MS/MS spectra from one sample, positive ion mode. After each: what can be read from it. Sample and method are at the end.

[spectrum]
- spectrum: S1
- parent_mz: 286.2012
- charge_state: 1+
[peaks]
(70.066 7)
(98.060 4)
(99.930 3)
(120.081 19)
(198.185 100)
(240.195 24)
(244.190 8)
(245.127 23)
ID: Tentative composition C15H28NO4+. Likely class: Carboxylic acids and derivatives. Observed at 43.6 min.
Peak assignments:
  70.066 C4H8N+
  120.081 C8H10N+ loss of C7H18O4
  198.185 C12H24NO+ loss of C3H4O3
  240.195 C14H26NO2+ loss of CH2O2
  244.190 C13H26NO3+ loss of C2H2O

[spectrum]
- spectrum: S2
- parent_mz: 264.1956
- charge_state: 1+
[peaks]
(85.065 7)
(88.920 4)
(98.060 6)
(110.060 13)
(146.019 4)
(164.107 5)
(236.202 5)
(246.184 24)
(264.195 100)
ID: Ion C16H26NO2+, likely [M+H]+ of C16H25NO2; structure open. Observed at 43.6 min.
Peak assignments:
  85.065 C5H9O+ loss of C11H17NO
  98.060 C5H8NO+ loss of C11H18O
  110.060 C6H8NO+ loss of C10H18O
  164.107 C10H14NO+ loss of C6H12O
  246.184 C16H24NO+ loss of H2O
  264.195 C16H26NO2+ precursor
Chance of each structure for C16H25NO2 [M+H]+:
  CC(=CC(=O)CC(C)C)CCCC1=CCN(C)C1=O (in silico), p=0.14
  3-undec-10-enoyl-3,4-dihydro-1H-pyridin-2-one, C=CCCCCCCCCC(=O)C1CC=CNC1=O, p=0.04
  not listed, p=0.82

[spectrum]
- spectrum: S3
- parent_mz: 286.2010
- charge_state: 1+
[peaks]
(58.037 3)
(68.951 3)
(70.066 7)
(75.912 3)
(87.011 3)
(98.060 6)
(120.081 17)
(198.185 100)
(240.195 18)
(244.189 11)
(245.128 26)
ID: Tentative composition C15H28NO4+. Observed at 43.6 min.
Peak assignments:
  70.066 C4H8N+
  98.060 C5H8NO+ loss of C10H20O3
  120.081 C8H10N+ loss of C7H18O4
  198.185 C12H24NO+ loss of C3H4O3
  240.195 C14H26NO2+ loss of CH2O2
  244.189 C13H26NO3+ loss of C2H2O

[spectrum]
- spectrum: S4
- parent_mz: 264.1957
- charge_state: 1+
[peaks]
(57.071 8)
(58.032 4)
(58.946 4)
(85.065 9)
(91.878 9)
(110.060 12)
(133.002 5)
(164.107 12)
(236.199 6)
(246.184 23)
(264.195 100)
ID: Ion C16H26NO2+, likely [M+H]+ of C16H25NO2; structure open. Observed at 43.6 min.
Peak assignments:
  57.071 C4H9+
  85.065 C5H9O+ loss of C11H17NO
  110.060 C6H8NO+ loss of C10H18O
  164.107 C10H14NO+ loss of C6H12O
  236.199 C15H26NO+ loss of CO
  246.184 C16H24NO+ loss of H2O
  264.195 C16H26NO2+ precursor
Chance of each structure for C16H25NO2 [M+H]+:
  CC(=CC(=O)CC(C)C)CCCC1=CCN(C)C1=O (in silico), p=0.14
  3-undec-10-enoyl-3,4-dihydro-1H-pyridin-2-one, C=CCCCCCCCCC(=O)C1CC=CNC1=O, p=0.04
  not listed, p=0.82

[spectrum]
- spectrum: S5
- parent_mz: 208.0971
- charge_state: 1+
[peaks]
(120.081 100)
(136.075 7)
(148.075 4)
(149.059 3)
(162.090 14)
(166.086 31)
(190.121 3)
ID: Putatively N-acetylphenylalanine (C11H13NO3, [M+H]+): CC(=O)NC(Cc1ccccc1)C(=O)O. Observed at 43.6 min.
Peak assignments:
  120.081 C8H10N+ phenylalanine immonium
  149.059 C9H9O2+ (*C(Cc1ccccc1)C(=O)O)
  162.090 C10H12NO+ loss of CH2O2
  166.086 C9H12NO2+ loss of C2H2O

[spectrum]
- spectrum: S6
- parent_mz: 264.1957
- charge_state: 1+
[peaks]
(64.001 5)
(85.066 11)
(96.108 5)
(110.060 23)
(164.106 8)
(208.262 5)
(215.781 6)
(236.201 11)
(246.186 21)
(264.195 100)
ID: Ion C16H26NO2+, likely [M+H]+ of C16H25NO2; structure open. Observed at 43.6 min.
Peak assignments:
  85.066 C5H9O+ loss of C11H17NO
  110.060 C6H8NO+ loss of C10H18O
  164.106 C10H14NO+ loss of C6H12O
  236.201 C15H26NO+ loss of CO
  246.186 C16H24NO+ loss of H2O
  264.195 C16H26NO2+ precursor
Chance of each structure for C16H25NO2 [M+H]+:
  CC(=CC(=O)CC(C)C)CCCC1=CCN(C)C1=O (in silico), p=0.14
  3-undec-10-enoyl-3,4-dihydro-1H-pyridin-2-one, C=CCCCCCCCCC(=O)C1CC=CNC1=O, p=0.04
  not listed, p=0.82

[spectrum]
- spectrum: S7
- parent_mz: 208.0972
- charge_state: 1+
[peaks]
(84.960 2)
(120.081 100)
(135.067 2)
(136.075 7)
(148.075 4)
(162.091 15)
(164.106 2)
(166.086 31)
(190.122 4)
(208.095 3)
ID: Putatively N-acetylphenylalanine (C11H13NO3, [M+H]+): CC(=O)NC(Cc1ccccc1)C(=O)O. Observed at 43.7 min.
Peak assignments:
  120.081 C8H10N+ phenylalanine immonium
  162.091 C10H12NO+ loss of CH2O2
  166.086 C9H12NO2+ loss of C2H2O
  208.095 C11H14NO3+ precursor

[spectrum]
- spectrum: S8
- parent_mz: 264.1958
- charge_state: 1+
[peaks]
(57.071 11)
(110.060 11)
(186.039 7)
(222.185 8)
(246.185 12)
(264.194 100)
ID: Ion C16H26NO2+, likely [M+H]+ of C16H25NO2; structure open. Observed at 43.6 min.
Peak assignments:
  57.071 C4H9+
  110.060 C6H8NO+ loss of C10H18O
  222.185 C14H24NO+ loss of C2H2O
  246.185 C16H24NO+ loss of H2O
  264.194 C16H26NO2+ precursor
Chance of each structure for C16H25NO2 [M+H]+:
  N-(4-ethoxyphenyl)octanamide, CCCCCCCC(=O)Nc1ccc(OCC)cc1, p=0.37
  N-(2-octoxyphenyl)acetamide, CCCCCCCCOc1ccccc1NC(C)=O, p=0.10
  N-(4-octoxyphenyl)acetamide, CCCCCCCCOc1ccc(NC(C)=O)cc1, p=0.05
  not listed, p=0.48

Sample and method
Species: Streptomyces coelicolor
Instrument: Diones UltiMate 3000
Study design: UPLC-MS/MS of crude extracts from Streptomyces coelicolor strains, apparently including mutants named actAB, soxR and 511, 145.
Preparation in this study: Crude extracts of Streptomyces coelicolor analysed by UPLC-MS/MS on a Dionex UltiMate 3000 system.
Project: Streptomyces data August 2019
Tags: Streptomyces
MassIVE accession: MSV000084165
